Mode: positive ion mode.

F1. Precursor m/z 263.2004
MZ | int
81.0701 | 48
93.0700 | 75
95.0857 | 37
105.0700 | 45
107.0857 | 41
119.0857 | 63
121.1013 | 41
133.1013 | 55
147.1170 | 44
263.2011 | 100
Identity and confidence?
The ion is C17H27O2+. (p = 1.00). It comes off at 146 s.

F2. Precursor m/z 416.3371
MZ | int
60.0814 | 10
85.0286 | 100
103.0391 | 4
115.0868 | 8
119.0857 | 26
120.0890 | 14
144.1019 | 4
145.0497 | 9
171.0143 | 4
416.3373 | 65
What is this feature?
acylcarnitine; CAR 16:0;O; C23H45NO5; [M+H]+. Only the carbons, unsaturation and extra oxygens of the chain are known. It comes off at 148 s.

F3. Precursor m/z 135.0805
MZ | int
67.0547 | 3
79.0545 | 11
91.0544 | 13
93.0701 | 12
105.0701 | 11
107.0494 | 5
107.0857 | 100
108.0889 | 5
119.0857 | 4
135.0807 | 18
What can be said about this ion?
The ion is C9H11O+. Likely class: Benzene and substituted derivatives. (p = 1.00). It comes off at 144 s.

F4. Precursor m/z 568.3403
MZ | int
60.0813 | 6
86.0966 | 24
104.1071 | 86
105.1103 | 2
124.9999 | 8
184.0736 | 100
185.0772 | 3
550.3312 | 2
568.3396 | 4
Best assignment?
Fragments are those of a lysophosphatidylcholine. Mass fits LPC 22:6, C30H50NO7P, as [M+H]+. It comes off at 147 s.

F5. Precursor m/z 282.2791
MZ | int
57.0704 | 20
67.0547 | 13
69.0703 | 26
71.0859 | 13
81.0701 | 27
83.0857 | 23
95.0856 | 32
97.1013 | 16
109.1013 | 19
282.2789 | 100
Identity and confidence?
The ion is C18H36NO+. (p = 1.00). It comes off at 147 s.

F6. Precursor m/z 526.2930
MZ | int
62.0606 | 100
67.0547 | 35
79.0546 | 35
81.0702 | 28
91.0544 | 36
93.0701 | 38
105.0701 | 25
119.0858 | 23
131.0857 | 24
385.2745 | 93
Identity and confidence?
[M+H]+ of LPE 22:6, C27H44NO7P (rule-based lipid annotation). Double-bond position and branching are not determined. It comes off at 146 s.

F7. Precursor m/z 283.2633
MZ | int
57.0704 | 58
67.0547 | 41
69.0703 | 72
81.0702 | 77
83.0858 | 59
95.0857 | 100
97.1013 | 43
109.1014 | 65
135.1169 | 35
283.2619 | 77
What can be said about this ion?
Ion C18H35O2+, likely [M+H]+ of C18H34O2; structure open. (p = 0.81). It comes off at 148 s.

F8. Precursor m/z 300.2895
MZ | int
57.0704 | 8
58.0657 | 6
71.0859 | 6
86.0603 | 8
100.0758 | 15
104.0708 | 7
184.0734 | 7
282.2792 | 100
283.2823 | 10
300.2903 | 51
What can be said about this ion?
Ion C18H38NO2+, likely [M+H]+ of C18H37NO2; structure open. (p = 0.86). It comes off at 146 s.

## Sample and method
MS platform: Q Exactive
Sample: run type: blank
Dataset: ABX 3D Mouse Plates 22-28
Tags: 3DMouse
